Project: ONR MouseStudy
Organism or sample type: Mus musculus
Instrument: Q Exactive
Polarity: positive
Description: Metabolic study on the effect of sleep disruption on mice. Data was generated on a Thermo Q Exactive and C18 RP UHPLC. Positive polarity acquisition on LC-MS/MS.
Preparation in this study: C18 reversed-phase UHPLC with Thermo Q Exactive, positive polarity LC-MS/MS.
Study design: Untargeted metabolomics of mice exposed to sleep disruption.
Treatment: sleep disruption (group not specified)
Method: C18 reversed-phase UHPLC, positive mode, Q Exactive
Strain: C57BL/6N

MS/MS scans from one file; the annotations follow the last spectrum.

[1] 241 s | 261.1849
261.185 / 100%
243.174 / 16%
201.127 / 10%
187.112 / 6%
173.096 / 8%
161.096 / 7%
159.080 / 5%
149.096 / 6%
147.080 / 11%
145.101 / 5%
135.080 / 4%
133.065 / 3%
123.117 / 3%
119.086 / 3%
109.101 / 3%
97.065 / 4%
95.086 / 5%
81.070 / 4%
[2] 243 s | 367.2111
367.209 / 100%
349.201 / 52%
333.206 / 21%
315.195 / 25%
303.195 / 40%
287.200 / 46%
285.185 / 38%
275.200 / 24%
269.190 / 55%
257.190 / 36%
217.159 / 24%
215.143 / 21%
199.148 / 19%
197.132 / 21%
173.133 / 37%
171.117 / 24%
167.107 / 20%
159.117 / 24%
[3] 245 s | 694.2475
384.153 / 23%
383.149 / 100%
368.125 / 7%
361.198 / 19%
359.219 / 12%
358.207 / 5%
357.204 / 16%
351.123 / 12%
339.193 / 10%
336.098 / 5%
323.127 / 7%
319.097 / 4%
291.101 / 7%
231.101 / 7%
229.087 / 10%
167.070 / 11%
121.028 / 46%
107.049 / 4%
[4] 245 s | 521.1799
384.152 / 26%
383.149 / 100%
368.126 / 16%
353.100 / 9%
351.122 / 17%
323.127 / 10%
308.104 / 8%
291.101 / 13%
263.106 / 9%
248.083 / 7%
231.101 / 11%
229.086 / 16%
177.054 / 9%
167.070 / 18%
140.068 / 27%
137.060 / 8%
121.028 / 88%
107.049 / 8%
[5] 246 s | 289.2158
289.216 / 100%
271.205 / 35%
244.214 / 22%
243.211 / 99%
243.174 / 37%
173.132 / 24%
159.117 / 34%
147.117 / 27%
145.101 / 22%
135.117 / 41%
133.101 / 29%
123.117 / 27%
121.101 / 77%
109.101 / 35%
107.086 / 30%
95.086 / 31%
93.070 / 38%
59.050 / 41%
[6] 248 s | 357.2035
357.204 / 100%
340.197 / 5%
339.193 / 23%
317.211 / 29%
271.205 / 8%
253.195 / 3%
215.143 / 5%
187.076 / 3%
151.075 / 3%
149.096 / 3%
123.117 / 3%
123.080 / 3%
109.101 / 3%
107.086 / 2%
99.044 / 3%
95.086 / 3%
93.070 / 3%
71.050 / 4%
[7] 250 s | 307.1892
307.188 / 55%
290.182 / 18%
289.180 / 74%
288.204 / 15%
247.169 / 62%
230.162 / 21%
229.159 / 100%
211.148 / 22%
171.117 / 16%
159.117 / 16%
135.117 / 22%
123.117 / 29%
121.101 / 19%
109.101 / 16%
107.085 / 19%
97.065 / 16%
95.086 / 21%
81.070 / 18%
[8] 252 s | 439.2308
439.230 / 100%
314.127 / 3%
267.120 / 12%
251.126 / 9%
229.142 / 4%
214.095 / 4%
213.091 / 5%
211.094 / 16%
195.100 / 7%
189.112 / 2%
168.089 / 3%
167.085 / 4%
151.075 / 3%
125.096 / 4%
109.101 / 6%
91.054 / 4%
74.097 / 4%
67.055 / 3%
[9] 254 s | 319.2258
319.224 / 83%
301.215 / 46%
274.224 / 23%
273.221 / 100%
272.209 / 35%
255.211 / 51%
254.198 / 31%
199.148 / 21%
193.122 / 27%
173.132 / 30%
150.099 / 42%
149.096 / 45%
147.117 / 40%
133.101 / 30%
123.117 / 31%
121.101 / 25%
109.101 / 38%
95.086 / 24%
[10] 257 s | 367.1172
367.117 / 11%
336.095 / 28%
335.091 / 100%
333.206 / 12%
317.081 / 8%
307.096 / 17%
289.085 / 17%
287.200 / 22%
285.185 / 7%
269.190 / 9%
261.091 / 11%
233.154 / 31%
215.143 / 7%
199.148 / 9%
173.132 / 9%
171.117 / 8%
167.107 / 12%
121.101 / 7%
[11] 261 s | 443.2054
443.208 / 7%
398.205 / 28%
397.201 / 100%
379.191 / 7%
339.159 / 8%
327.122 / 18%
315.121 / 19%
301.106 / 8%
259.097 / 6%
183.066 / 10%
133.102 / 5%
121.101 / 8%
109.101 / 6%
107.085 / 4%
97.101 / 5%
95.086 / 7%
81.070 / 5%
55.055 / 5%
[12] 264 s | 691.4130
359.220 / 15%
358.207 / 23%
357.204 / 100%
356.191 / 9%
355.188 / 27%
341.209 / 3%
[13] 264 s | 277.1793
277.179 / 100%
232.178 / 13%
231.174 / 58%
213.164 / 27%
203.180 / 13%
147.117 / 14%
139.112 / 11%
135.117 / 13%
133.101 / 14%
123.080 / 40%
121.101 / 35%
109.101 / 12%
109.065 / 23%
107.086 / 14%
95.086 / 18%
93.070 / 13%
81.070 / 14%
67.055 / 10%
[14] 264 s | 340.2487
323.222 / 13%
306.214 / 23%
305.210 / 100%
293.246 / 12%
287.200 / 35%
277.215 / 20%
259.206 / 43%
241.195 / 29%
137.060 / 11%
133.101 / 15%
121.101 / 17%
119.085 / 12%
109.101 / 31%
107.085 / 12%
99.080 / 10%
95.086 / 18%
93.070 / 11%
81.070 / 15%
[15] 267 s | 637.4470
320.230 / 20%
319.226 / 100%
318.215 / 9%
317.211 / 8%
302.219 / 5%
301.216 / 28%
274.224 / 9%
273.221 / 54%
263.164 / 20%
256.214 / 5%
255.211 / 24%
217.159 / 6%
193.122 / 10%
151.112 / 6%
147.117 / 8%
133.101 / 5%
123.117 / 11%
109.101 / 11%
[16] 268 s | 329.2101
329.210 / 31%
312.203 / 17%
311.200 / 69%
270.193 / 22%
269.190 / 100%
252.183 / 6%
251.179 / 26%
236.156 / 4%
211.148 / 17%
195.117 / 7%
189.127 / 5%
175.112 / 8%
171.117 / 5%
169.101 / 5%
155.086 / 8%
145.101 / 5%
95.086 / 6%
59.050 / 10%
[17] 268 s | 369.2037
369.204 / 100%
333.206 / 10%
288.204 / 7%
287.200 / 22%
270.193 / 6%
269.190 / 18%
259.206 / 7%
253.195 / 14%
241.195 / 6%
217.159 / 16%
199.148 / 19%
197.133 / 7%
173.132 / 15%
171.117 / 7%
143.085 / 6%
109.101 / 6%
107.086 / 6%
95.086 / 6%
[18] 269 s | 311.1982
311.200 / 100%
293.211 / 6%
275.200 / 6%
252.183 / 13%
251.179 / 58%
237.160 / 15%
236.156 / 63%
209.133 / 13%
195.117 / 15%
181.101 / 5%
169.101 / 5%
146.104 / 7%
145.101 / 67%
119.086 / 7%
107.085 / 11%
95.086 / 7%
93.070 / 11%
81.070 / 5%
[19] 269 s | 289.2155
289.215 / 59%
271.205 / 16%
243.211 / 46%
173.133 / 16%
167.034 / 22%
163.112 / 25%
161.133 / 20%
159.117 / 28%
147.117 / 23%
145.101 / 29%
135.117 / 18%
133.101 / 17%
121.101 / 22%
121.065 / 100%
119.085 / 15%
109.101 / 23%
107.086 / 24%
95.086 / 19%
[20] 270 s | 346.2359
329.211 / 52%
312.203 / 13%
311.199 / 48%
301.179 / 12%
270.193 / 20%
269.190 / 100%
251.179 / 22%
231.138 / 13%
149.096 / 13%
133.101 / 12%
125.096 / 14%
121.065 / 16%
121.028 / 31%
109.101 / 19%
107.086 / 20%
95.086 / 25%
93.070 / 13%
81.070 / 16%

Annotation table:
1 (261.1849): Likely formula C17H24O2 ([M+H]+, ion C17H25O2+).
Annotated peaks: m/z 81.070 C6H9+ | m/z 95.086 C7H11+ | m/z 97.065 C6H9O+ | m/z 109.101 C8H13+ | m/z 119.086 C9H11+ | m/z 123.117 C9H15+ | m/z 133.065 C9H9O+ | m/z 135.080 C9H11O+ | m/z 145.101 C11H13+ | m/z 147.080 C10H11O+ | m/z 149.096 C10H13O+ | m/z 159.080 C11H11O+ | m/z 161.096 C11H13O+ | m/z 173.096 C12H13O+ loss of C5H12O | m/z 187.112 C13H15O+ loss of C4H10O | m/z 201.127 C14H17O+ loss of C3H8O | m/z 243.174 C17H23O+ loss of H2O | m/z 261.185 C17H25O2+ precursor
2 (367.2111): No confident match or formula.
3 (694.2475): Likely formula C36H36O13 ([M+NH4]+, ion C36H40NO13+). Estimated probability 0.90.
Annotated peaks: m/z 121.028 C7H5O2+ | m/z 167.070 C9H11O3+ | m/z 229.087 C14H13O3+ | m/z 231.101 C14H15O3+ | m/z 291.101 C19H15O3+ | m/z 319.097 C20H15O4+ | m/z 323.127 C20H19O4+ | m/z 351.123 C21H19O5+ | m/z 383.149 C22H23O6+
4 (521.1799): Composition C29H29O9+; not identified further.
Annotated peaks: m/z 107.049 C7H7O+ | m/z 121.028 C7H5O2+ | m/z 137.060 C8H9O2+ | m/z 167.070 C9H11O3+ | m/z 177.054 C10H9O3+ | m/z 229.086 C14H13O3+ | m/z 231.101 C14H15O3+ | m/z 263.106 C18H15O2+ | m/z 291.101 C19H15O3+ | m/z 323.127 C20H19O4+ | m/z 351.122 C21H19O5+ | m/z 368.126 C21H20O6+• | m/z 383.149 C22H23O6+
5 (289.2158): Composition C19H29O2+; not identified further.
Annotated peaks: m/z 59.050 C3H7O+ | m/z 93.070 C7H9+ | m/z 95.086 C7H11+ | m/z 107.086 C8H11+ | m/z 109.101 C8H13+ | m/z 121.101 C9H13+ | m/z 123.117 C9H15+ | m/z 133.101 C10H13+ | m/z 135.117 C10H15+ | m/z 145.101 C11H13+ | m/z 147.117 C11H15+ | m/z 159.117 C12H15+ | m/z 173.132 C13H17+ | m/z 243.174 C17H23O+ loss of C2H6O | m/z 243.211 C18H27+ loss of CH2O2 | m/z 271.205 C19H27O+ loss of H2O | m/z 289.216 C19H29O2+ precursor
6 (357.2035): Likely formula C20H30O4 ([M+Na]+, ion C20H30NaO4+). Estimated probability 0.99.
Annotated peaks: m/z 71.050 C4H7O+ | m/z 93.070 C7H9+ | m/z 95.086 C7H11+ | m/z 99.044 C5H7O2+ | m/z 107.086 C8H11+ | m/z 109.101 C8H13+ | m/z 123.080 C8H11O+ | m/z 123.117 C9H15+ | m/z 149.096 C10H13O+ | m/z 151.075 C9H11O2+ | m/z 187.076 C12H11O2+ | m/z 215.143 C15H19O+ | m/z 253.195 C19H25+ | m/z 271.205 C19H27O+ loss of CH3NaO3 | m/z 317.211 C20H29O3+ loss of HNaO | m/z 339.193 C20H28NaO3+ loss of H2O | m/z 357.204 C20H30NaO4+ precursor
Ranked candidates for C20H30O4 [M+Na]+: 0.09 CC(C)C1=C(O)C2=CCC3C(C)(C(=O)O)CCCC3(C)C2CC1O | 0.08 CC(C)C1(O)C=C2C(=O)CC3C(C)(C(=O)O)CCCC3(C)C2CC1 | 0.04 Prostaglandin J2, CCCCCC(O)C=CC1C(=O)C=CC1CC=CCCCC(=O)O | 0.03 8alpha-8-Hydroxy-12-oxo-13-abieten-18-oic acid, CC(C)C1=CC2(O)CCC3C(C)(C(=O)O)CCCC3(C)C2CC1=O | 0.76 something else
7 (307.1892): Unassigned.
8 (439.2308): Likely formula C21H36O8 ([M+Na]+, ion C21H36NaO8+).
Annotated peaks: m/z 67.055 C5H7+ | m/z 91.054 C7H7+ | m/z 109.101 C8H13+ | m/z 125.096 C8H13O+ | m/z 151.075 C9H11O2+ | m/z 167.085 C13H11+ | m/z 189.112 C9H17O4+ | m/z 195.100 C9H16NaO3+ | m/z 211.094 C9H16NaO4+ | m/z 213.091 C14H13O2+ | m/z 229.142 C10H22NaO4+ | m/z 251.126 C12H20NaO4+ | m/z 267.120 C12H20NaO5+ | m/z 439.230 C21H36NaO8+ precursor
9 (319.2258): Unknown.
10 (367.1172): Likely formula C21H18O6 ([M+H]+, ion C21H19O6+).
Annotated peaks: m/z 121.101 C9H13+ | m/z 171.117 C13H15+ | m/z 261.091 C18H13O2+ | m/z 289.085 C19H13O3+ loss of C2H6O3 | m/z 307.096 C19H15O4+ loss of C2H4O2 | m/z 317.081 C20H13O4+ loss of CH6O2 | m/z 335.091 C20H15O5+ loss of CH4O | m/z 367.117 C21H19O6+ precursor
11 (443.2054): The ion is best explained as C25H31O7+.
Annotated peaks: m/z 55.055 C4H7+ | m/z 81.070 C6H9+ | m/z 95.086 C7H11+ | m/z 97.101 C7H13+ | m/z 107.085 C8H11+ | m/z 109.101 C8H13+ | m/z 121.101 C9H13+ | m/z 133.102 C10H13+ | m/z 183.066 C9H11O4+ | m/z 259.097 C15H15O4+ | m/z 301.106 C17H17O5+ | m/z 315.121 C18H19O5+ | m/z 327.122 C19H19O5+ | m/z 339.159 C21H23O4+ | m/z 379.191 C24H27O4+ loss of CH2O2 + H2O | m/z 397.201 C24H29O5+ loss of CH2O2 | m/z 443.208 C25H31O7+ precursor
12 (691.4130): Unassigned.
13 (277.1793): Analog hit: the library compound | C=C1CCC2C(C)(C(=O)O)CCCC2(C)C1CCC(=CCO)CO | [M+H-H2O]+ | delta -42.0470 | -C3H6. That gives C17H25O3+. Treat the relationship as a lead only.
Annotated peaks: m/z 67.055 C5H7+ | m/z 81.070 C6H9+ | m/z 93.070 C7H9+ | m/z 95.086 C7H11+ | m/z 107.086 C8H11+ | m/z 109.065 C7H9O+ | m/z 109.101 C8H13+ | m/z 121.101 C9H13+ | m/z 123.080 C8H11O+ | m/z 133.101 C10H13+ | m/z 135.117 C10H15+ | m/z 147.117 C11H15+ | m/z 213.164 C16H21+ loss of CH2O2 + H2O | m/z 231.174 C16H23O+ loss of CH2O2 | m/z 277.179 C17H25O3+ precursor
14 (340.2487): Likely formula C19H30O4 ([M+NH4]+, ion C19H34NO4+). Estimated probability 0.98.
Annotated peaks: m/z 81.070 C6H9+ | m/z 93.070 C7H9+ | m/z 95.086 C7H11+ | m/z 99.080 C6H11O+ | m/z 107.085 C8H11+ | m/z 109.101 C8H13+ | m/z 119.085 C9H11+ | m/z 121.101 C9H13+ | m/z 133.101 C10H13+ | m/z 137.060 C8H9O2+ | m/z 241.195 C18H25+ loss of CH9NO4 | m/z 259.206 C18H27O+ loss of CH7NO3 | m/z 277.215 C18H29O2+ loss of CH5NO2 | m/z 287.200 C19H27O2+ loss of 2 H2O + NH3 | m/z 305.210 C19H29O3+ loss of H2O + NH3 | m/z 323.222 C19H31O4+ loss of NH3
15 (637.4470): Composition C40H61O6+; not identified further. Estimated probability 0.90.
Annotated peaks: m/z 109.101 C8H13+ | m/z 123.117 C9H15+ | m/z 133.101 C10H13+ | m/z 147.117 C11H15+ | m/z 151.112 C10H15O+ | m/z 193.122 C12H17O2+ | m/z 217.159 C15H21O+ | m/z 255.211 C19H27+ | m/z 263.164 C16H23O3+ | m/z 273.221 C19H29O+ | m/z 301.216 C20H29O2+ | m/z 317.211 C20H29O3+ | m/z 319.226 C20H31O3+
16 (329.2101): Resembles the [M+H-H2O]+ spectrum of 9-hydroxy-7-(2-hydroxypropan-2-yl)-1,4a-dimethyl-2,3,4,9,10,10a-hexahydrophenanthrene-1-carboxylic acid (CC(C)(O)c1ccc2c(c1)C(O)CC1C(C)(C(=O)O)CCCC21C, m/z 315.1955); the precursor differs by +CH2. Ion formula C21H29O3+. Suggests one more CH2 (methylated form or homolog). Treat the relationship as a lead only. May be an in-source fragment of 20.
Annotated peaks: m/z 59.050 C3H7O+ | m/z 95.086 C7H11+ | m/z 145.101 C11H13+ | m/z 155.086 C12H11+ | m/z 169.101 C13H13+ | m/z 171.117 C13H15+ | m/z 175.112 C12H15O+ | m/z 189.127 C13H17O+ | m/z 195.117 C15H15+ | m/z 211.148 C16H19+ | m/z 251.179 C19H23+ loss of C2H6O3 | m/z 269.190 C19H25O+ loss of C2H4O2 | m/z 311.200 C21H27O2+ loss of H2O | m/z 329.210 C21H29O3+ precursor
17 (369.2037): Likely formula C21H30O4 ([M+Na]+, ion C21H30NaO4+).
Annotated peaks: m/z 95.086 C7H11+ | m/z 107.086 C8H11+ | m/z 109.101 C8H13+ | m/z 143.085 C11H11+ | m/z 171.117 C13H15+ | m/z 173.132 C13H17+ | m/z 197.133 C15H17+ | m/z 199.148 C15H19+ | m/z 217.159 C15H21O+ | m/z 241.195 C18H25+ | m/z 253.195 C19H25+ | m/z 259.206 C18H27O+ | m/z 269.190 C19H25O+ | m/z 287.200 C19H27O2+ loss of C2H3NaO2 | m/z 333.206 C20H29O4+ loss of CHNa | m/z 369.204 C21H30NaO4+ precursor
Ranked candidates for C21H30O4 [M+Na]+: 0.13 Corticosterone, CC12CCC(=O)C=C1CCC1C2C(O)CC2(C)C(C(=O)CO)CCC12 | 0.87 something else
18 (311.1982): Composition C21H27O2+; not identified further.
Annotated peaks: m/z 81.070 C6H9+ | m/z 93.070 C7H9+ | m/z 95.086 C7H11+ | m/z 107.085 C8H11+ | m/z 119.086 C9H11+ | m/z 145.101 C11H13+ | m/z 169.101 C13H13+ | m/z 181.101 C14H13+ | m/z 195.117 C15H15+ | m/z 209.133 C16H17+ | m/z 236.156 C18H20+• | m/z 251.179 C19H23+ loss of C2H4O2 | m/z 311.200 C21H27O2+ precursor
Ranked candidates: 0.20 Methyl 7,15-dihydroxydehydroabietate, COC(=O)C1(C)CCCC2(C)c3ccc(C(C)(C)O)cc3C(O)CC12 as [M+H-2H2O]+ | 0.17 COC(=O)C1(C)CCCC2(C)C1=CC(O)c1cc(C(C)C)ccc12 as [M+H-H2O]+ | 0.63 something else
19 (289.2155): Composition C19H29O2+; not identified further. Estimated probability 1.00.
Annotated peaks: m/z 95.086 C7H11+ | m/z 107.086 C8H11+ | m/z 109.101 C8H13+ | m/z 119.085 C9H11+ | m/z 121.065 C8H9O+ | m/z 121.101 C9H13+ | m/z 133.101 C10H13+ | m/z 135.117 C10H15+ | m/z 145.101 C11H13+ | m/z 147.117 C11H15+ | m/z 159.117 C12H15+ | m/z 161.133 C12H17+ | m/z 163.112 C11H15O+ | m/z 173.133 C13H17+ | m/z 243.211 C18H27+ loss of CH2O2 | m/z 271.205 C19H27O+ loss of H2O | m/z 289.215 C19H29O2+ precursor
20 (346.2359): Likely formula C21H28O3 ([M+NH4]+, ion C21H32NO3+).
Annotated peaks: m/z 81.070 C6H9+ | m/z 93.070 C7H9+ | m/z 95.086 C7H11+ | m/z 107.086 C8H11+ | m/z 109.101 C8H13+ | m/z 121.028 C7H5O2+ | m/z 121.065 C8H9O+ | m/z 125.096 C8H13O+ | m/z 133.101 C10H13+ | m/z 149.096 C10H13O+ | m/z 231.138 C15H19O2+ | m/z 251.179 C19H23+ loss of C2H9NO3 | m/z 269.190 C19H25O+ loss of C2H7NO2 | m/z 301.179 C19H25O3+ loss of C2H7N | m/z 311.199 C21H27O2+ loss of H2O + NH3 | m/z 329.211 C21H29O3+ loss of NH3
